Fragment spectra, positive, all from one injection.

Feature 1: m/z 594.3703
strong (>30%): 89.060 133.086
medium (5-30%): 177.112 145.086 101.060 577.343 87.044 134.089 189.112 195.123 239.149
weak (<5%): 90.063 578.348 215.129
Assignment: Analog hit: dodecaethylene glycol | OCCOCCOCCOCCOCCOCCOCCOCCOCCOCCOCCOCCO | [M+NH4]+ | delta +30.0106 | +CH2O. Likely C25H52O14, observed as [M+NH4]+. The formula is firmer than the structure. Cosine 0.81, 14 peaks. Eluted at 177 s.
Peak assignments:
87.044 C4H7O2+
89.060 C4H9O2+
133.086 C6H13O3+
177.112 C8H17O4+
577.343 C25H53O14+

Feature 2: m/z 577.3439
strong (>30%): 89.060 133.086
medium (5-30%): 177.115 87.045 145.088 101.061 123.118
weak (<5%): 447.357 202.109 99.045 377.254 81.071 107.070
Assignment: C25H53O14+; most likely C25H52O14 as [M+H]+. No structure assigned. Estimated probability 0.92. Eluted at 178 s.
Peak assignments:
87.045 C4H7O2+
89.060 C4H9O2+
101.061 C5H9O2+
133.086 C6H13O3+

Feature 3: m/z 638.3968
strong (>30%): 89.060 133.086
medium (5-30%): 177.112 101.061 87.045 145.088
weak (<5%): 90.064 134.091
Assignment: C27H60NO15+; most likely C27H56O15 as [M+NH4]+. No structure assigned. Class: Glycerolipids. Estimated probability 0.94. Eluted at 179 s.
Chance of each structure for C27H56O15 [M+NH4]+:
0.11 OCCOCCOCCOCCOCCOCCOCCOCCOCCOCCOCCOCOCCOCCO
0.10 OCCOCCOCCOCCOCCOCCOCC(O)COCCOCCOCCOCCOCCOCCO (in silico)
0.79 not listed
Peak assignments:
87.045 C4H7O2+
89.060 C4H9O2+
101.061 C5H9O2+
133.086 C6H13O3+
177.112 C8H17O4+

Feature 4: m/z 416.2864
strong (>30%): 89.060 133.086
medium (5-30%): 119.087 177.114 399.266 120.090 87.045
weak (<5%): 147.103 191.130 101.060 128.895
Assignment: C18H42NO9+; most likely C18H38O9 as [M+NH4]+. No structure assigned. Class: Organooxygen compounds. Estimated probability 0.96. Eluted at 183 s.
Chance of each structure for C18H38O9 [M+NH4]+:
0.13 CC(O)COC(C)COCCOCCOCCOCCOCCOCCO (in silico)
0.05 COCCOCCOCCOCCOCCOCCOCCOCCCO
0.05 COCCOCCOCCOCCOCCOCCOCCOCCOC
0.03 CC(CO)OCC(C)OCCOCCOCCOCCOCCOCCO (in silico)
0.74 not listed
Peak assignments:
87.045 C4H7O2+
89.060 C4H9O2+
133.086 C6H13O3+
177.114 C11H15NO+•

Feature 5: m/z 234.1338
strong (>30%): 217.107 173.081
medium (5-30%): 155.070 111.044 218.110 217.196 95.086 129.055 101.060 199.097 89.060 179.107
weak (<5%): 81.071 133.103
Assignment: Ion formula C10H20NO5+; adduct and structure open. Estimated probability 1.00. Eluted at 185 s.
Peak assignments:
81.071 C6H9+
89.060 C4H9O2+
95.086 C7H11+
101.060 C5H9O2+
111.044 C6H7O2+
129.055 C6H9O3+
155.070 C8H11O3+
173.081 C8H13O4+
199.097 C10H15O4+
217.107 C10H17O5+

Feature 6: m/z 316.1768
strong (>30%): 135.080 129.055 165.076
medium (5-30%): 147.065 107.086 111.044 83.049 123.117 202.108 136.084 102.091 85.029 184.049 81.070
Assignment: C15H26NO6+; most likely C15H22O6 as [M+NH4]+. No structure assigned. Estimated probability 0.98. Eluted at 196 s.
Peak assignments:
81.070 C6H9+
83.049 C5H7O+
85.029 C4H5O2+
107.086 C8H11+
111.044 C6H7O2+
129.055 C6H9O3+
135.080 C9H11O+
147.065 C6H11O4+
165.076 C6H13O5+
202.108 C9H16NO4+

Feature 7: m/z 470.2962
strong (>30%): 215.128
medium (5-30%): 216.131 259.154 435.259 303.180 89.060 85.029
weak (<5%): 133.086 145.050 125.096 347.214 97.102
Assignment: C21H44NO10+; most likely C21H40O10 as [M+NH4]+. No structure assigned. Estimated probability 0.96. Eluted at 231 s.
Chance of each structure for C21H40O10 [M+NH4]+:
0.21 O=C(O)CCCCCCCC(=O)OCCOCCOCCOCCOCCOCCO (in silico)
0.79 not listed
Peak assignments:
85.029 C4H5O2+
89.060 C4H9O2+
125.096 C8H13O+
133.086 C6H13O3+
145.050 C6H9O4+
215.128 C11H19O4+
435.259 C21H39O9+

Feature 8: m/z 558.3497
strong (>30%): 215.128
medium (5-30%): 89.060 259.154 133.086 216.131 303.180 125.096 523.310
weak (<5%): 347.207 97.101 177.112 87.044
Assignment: C25H52NO12+; most likely C25H48O12 as [M+NH4]+. No structure assigned. Estimated probability 0.99. Eluted at 236 s.
Chance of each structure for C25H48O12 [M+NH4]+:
0.13 O=C(O)CCCCCCCC(=O)OCCOCCOCCOCCOCCOCCOCCOCCO (in silico)
0.09 O=C(CCCCCCCC(=O)OCCOCCOCCOCCO)OCCOCCOCCOCCO (in silico)
0.78 not listed
Peak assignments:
89.060 C4H9O2+
97.101 C7H13+
125.096 C8H13O+
133.086 C6H13O3+
215.128 C11H19O4+
259.154 C13H23O5+
303.180 C15H27O6+
523.310 C25H47O11+

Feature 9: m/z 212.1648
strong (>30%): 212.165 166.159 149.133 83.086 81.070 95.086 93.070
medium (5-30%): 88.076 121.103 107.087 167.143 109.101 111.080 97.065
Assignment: Ion formula C12H22NO2+; adduct and structure open. Estimated probability 1.00. Eluted at 236 s.
Peak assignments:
81.070 C6H9+
83.086 C6H11+
88.076 C4H10NO+
93.070 C7H9+
95.086 C7H11+
97.065 C6H9O+
109.101 C8H13+
111.080 C7H11O+
166.159 C11H20N+
167.143 C11H19O+
212.165 C12H22NO2+ precursor

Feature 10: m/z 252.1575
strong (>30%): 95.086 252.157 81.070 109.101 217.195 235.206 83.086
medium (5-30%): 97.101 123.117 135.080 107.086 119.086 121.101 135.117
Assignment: C12H23NNaO3+; most likely C12H23NO3 as [M+Na]+. No structure assigned. Class: Fatty Acyls. Another ion of the same compound would help confirm this. Estimated probability 0.91. Eluted at 237 s.
Peak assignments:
81.070 C6H9+
83.086 C6H11+
95.086 C7H11+
97.101 C7H13+
107.086 C8H11+
109.101 C8H13+
119.086 C9H11+
135.080 C9H11O+
252.157 C12H23NNaO3+ precursor

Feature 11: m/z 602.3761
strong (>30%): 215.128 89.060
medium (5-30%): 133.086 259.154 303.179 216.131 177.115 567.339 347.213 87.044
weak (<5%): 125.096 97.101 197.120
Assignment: C27H56NO13+; most likely C27H52O13 as [M+NH4]+. No structure assigned. Estimated probability 0.97. Eluted at 237 s.
Chance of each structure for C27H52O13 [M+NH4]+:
0.15 O=C(O)CCCCCCCC(=O)OCCOCCOCCOCCOCCOCCOCCOCCOCCO (in silico)
0.07 O=C(CCCCCCCC(=O)OCCOCCOCCOCCOCCO)OCCOCCOCCOCCO (in silico)
0.78 not listed
Peak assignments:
87.044 C4H7O2+
89.060 C4H9O2+
125.096 C8H13O+
133.086 C6H13O3+
215.128 C11H19O4+
259.154 C13H23O5+
303.179 C15H27O6+
567.339 C27H51O12+

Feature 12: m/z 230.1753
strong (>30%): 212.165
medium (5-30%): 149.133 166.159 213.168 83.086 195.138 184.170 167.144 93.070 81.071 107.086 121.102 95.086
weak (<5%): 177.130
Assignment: C12H24NO3+; most likely C12H23NO3 as [M+H]+. No structure assigned. Class: Fatty Acyls. Estimated probability 0.97. Eluted at 238 s.
Chance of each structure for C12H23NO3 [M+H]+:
0.21 12-amino-12-oxododecanoic acid, NC(=O)CCCCCCCCCCC(=O)O (in silico)
0.79 not listed
Peak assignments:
81.071 C6H9+
83.086 C6H11+
93.070 C7H9+
95.086 C7H11+
107.086 C8H11+
166.159 C11H20N+
167.144 C11H19O+
184.170 C11H22NO+
195.138 C12H19O2+
212.165 C12H22NO2+

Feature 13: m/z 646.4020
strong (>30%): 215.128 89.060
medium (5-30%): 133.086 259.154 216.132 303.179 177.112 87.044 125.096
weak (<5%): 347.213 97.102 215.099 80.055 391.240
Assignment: C29H60NO14+; most likely C29H56O14 as [M+NH4]+. No structure assigned. Estimated probability 0.98. Eluted at 241 s.
Chance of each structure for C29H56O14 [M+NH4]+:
0.16 O=C(O)CCCCCCCC(=O)OCCOCCOCCOCCOCCOCCOCCOCCOCCOCCO (in silico)
0.84 not listed
Peak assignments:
87.044 C4H7O2+
89.060 C4H9O2+
97.102 C7H13+
125.096 C8H13O+
133.086 C6H13O3+
177.112 C8H17O4+
215.128 C11H19O4+
259.154 C13H23O5+
303.179 C15H27O6+

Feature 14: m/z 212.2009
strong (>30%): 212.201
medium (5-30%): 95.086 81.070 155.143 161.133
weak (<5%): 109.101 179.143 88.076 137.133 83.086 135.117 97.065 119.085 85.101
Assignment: Ion formula C13H26NO+; adduct and structure open. Estimated probability 0.91. Eluted at 250 s.
Peak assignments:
81.070 C6H9+
83.086 C6H11+
85.101 C6H13+
88.076 C4H10NO+
95.086 C7H11+
97.065 C6H9O+
109.101 C8H13+
137.133 C10H17+
155.143 C10H19O+
212.201 C13H26NO+ precursor

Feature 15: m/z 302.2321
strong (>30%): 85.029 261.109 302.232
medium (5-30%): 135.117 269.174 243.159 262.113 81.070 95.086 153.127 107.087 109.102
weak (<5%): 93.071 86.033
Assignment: Ion formula C16H32NO4+; adduct and structure open. Estimated probability 0.96. Eluted at 259 s.
Peak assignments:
81.070 C6H9+
85.029 C4H5O2+
93.071 C7H9+
95.086 C7H11+
153.127 C10H17O+
243.159 C13H23O4+
302.232 C16H32NO4+ precursor

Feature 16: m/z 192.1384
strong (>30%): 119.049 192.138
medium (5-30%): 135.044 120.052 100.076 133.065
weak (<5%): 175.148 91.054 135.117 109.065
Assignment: Ion formula C12H18NO+; adduct and structure open. Class: Benzene and substituted derivatives. Estimated probability 1.00. Eluted at 262 s.
Peak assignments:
100.076 C5H10NO+
119.049 C8H7O+
133.065 C9H9O+
192.138 C12H18NO+ precursor

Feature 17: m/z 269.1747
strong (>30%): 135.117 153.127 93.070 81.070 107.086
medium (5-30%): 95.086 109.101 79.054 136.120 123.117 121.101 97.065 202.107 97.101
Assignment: Ion formula C15H25O4+; adduct and structure open. Estimated probability 1.00. Eluted at 267 s.
Peak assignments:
79.054 C6H7+
81.070 C6H9+
93.070 C7H9+
95.086 C7H11+
97.065 C6H9O+
97.101 C7H13+
107.086 C8H11+
109.101 C8H13+
153.127 C10H17O+

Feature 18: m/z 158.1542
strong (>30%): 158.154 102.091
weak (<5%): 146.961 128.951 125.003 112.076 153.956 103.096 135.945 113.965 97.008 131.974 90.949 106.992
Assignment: C9H20NO+; most likely C9H19NO as [M+H]+. No structure assigned. Estimated probability 0.95. Eluted at 269 s.
Peak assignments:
102.091 C5H12NO+
158.154 C9H20NO+ precursor

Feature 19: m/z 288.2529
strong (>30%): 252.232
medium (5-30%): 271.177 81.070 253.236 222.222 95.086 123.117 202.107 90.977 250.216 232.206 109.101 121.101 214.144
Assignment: C16H34NO3+; most likely C16H33NO3 as [M+H]+. No structure assigned. Estimated probability 0.97. Eluted at 271 s.
Peak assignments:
81.070 C6H9+
95.086 C7H11+
109.101 C8H13+
222.222 C15H28N+
252.232 C16H30NO+

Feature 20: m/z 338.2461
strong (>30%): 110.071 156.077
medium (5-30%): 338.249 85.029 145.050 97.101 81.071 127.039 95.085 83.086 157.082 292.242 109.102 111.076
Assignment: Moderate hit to His-C12:0, CCCCCCCCCCCC(=O)NC(Cc1ncc[nH]1)C(=O)O; C18H31N3O3 as [M+H]+. The formula is firmer than the structure. Ambiguous: CCCCCCCCCCCC(=O)NC(Cc1c[nH]cn1)C(=O)O fits too. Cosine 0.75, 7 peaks. Eluted at 279 s.
Peak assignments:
110.071 C5H8N3+
156.077 C6H10N3O2+

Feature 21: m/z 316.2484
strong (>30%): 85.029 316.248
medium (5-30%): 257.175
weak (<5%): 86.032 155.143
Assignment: [M+H]+ of CAR 10:0, C17H33NO4 (rule-based lipid annotation). Eluted at 279 s.
Peak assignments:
85.029 C4H5O2+
155.143 C10H19O+
257.175 C14H25O4+
316.248 C17H34NO4+ precursor

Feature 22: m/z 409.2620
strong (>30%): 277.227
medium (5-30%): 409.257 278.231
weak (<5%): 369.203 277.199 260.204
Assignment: No annotation. Eluted at 281 s.

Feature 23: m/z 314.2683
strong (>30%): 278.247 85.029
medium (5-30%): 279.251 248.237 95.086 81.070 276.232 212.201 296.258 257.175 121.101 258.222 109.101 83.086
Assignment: C18H36NO3+; most likely C18H35NO3 as [M+H]+. No structure assigned. Estimated probability 0.77. Eluted at 283 s.
Peak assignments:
81.070 C6H9+
83.086 C6H11+
85.029 C4H5O2+
95.086 C7H11+
109.101 C8H13+
212.201 C13H26NO+
248.237 C17H30N+
278.247 C18H32NO+
296.258 C18H34NO2+

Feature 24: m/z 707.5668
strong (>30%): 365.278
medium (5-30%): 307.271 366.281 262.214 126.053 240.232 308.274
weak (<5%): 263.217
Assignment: Ion formula C38H76N4NaO6+; adduct and structure open. Class: Carboxylic acids and derivatives. Estimated probability 0.98. Eluted at 283 s.
Peak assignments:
126.053 C4H9NNaO2+
240.232 C15H30NO+

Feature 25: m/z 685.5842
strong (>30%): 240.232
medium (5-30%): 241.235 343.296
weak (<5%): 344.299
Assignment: Ion formula C38H77N4O6+; adduct and structure open. Estimated probability 0.97. Eluted at 283 s.
Chance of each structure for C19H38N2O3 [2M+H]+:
0.30 Lauramidopropyl betaine, CCCCCCCCCCCC(=O)NCCC[N+](C)(C)CC(=O)[O-]
0.70 not listed
Peak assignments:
240.232 C15H30NO+
343.296 C19H39N2O3+

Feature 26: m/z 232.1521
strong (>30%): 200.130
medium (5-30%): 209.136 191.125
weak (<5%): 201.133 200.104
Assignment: Unassigned. Eluted at 284 s.

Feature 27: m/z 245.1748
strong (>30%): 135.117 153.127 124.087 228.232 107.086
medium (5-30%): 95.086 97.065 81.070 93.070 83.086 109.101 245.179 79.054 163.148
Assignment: C13H25O4+; most likely C13H24O4 as [M+H]+. No structure assigned. Estimated probability 0.92. Eluted at 285 s.
Peak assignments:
79.054 C6H7+
81.070 C6H9+
83.086 C6H11+
93.070 C7H9+
95.086 C7H11+
97.065 C6H9O+
107.086 C8H11+
109.101 C8H13+
153.127 C10H17O+
163.148 C12H19+

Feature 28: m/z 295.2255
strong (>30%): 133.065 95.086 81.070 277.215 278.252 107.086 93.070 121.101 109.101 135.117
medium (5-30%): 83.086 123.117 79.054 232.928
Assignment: C18H31O3+; most likely C18H30O3 as [M+H]+. No structure assigned. Estimated probability 0.88. Eluted at 286 s.
Peak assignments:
79.054 C6H7+
81.070 C6H9+
83.086 C6H11+
93.070 C7H9+
95.086 C7H11+
107.086 C8H11+
109.101 C8H13+
133.065 C9H9O+
277.215 C18H29O2+

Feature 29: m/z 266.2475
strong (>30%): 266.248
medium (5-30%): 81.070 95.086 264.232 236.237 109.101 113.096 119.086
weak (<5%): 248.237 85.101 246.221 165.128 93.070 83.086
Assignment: Ion formula probably C17H32NO+. Estimated probability 0.89. Eluted at 287 s.
Peak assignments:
81.070 C6H9+
83.086 C6H11+
85.101 C6H13+
93.070 C7H9+
95.086 C7H11+
109.101 C8H13+
113.096 C7H13O+
119.086 C9H11+
165.128 C11H17O+
236.237 C16H30N+
248.237 C17H30N+
266.248 C17H32NO+ precursor

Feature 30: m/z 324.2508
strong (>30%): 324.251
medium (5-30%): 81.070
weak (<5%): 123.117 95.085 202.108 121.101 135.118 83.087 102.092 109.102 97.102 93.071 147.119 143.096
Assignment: C17H35NNaO3+; most likely C17H35NO3 as [M+Na]+. No structure assigned. Another ion of the same compound would help confirm this. Estimated probability 0.90. Eluted at 288 s.
Peak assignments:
81.070 C6H9+
83.087 C6H11+
93.071 C7H9+
95.085 C7H11+
97.102 C7H13+
102.092 C5H12NO+
324.251 C17H35NNaO3+ precursor

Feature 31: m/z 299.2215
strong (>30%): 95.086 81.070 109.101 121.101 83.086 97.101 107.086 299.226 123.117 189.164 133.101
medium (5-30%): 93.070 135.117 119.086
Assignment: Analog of MG 18:2; mass difference -56.0626, -C4H8. That gives C17H30O4 ([M+H]+). The link is tentative. Eluted at 288 s.
Peak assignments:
81.070 C6H9+
83.086 C6H11+
93.070 C7H9+
95.086 C7H11+
97.101 C7H13+
107.086 C8H11+
109.101 C8H13+
119.086 C9H11+
133.101 C10H13+
189.164 C14H21+

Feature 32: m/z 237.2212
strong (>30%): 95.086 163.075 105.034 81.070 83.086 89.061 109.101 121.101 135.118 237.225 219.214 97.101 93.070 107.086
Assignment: Ion formula C16H29O+; adduct and structure open. Estimated probability 1.00. Eluted at 290 s.
Peak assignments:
81.070 C6H9+
83.086 C6H11+
93.070 C7H9+
95.086 C7H11+
97.101 C7H13+
107.086 C8H11+
109.101 C8H13+

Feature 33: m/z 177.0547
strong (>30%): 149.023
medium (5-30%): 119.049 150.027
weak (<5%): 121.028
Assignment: Ion formula C10H9O3+; adduct and structure open. May be an in-source fragment. Estimated probability 0.96. Eluted at 292 s.
Peak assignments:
119.049 C8H7O+
149.023 C8H5O3+

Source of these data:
Listed for the study as a whole: Homo sapiens, Propionibacterium acnes
Acquired on: Q Exactive
Preparation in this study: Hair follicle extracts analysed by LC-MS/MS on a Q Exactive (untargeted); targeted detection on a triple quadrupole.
Material: hair follicle extract
Title: hair follicles propimycin detection
MassIVE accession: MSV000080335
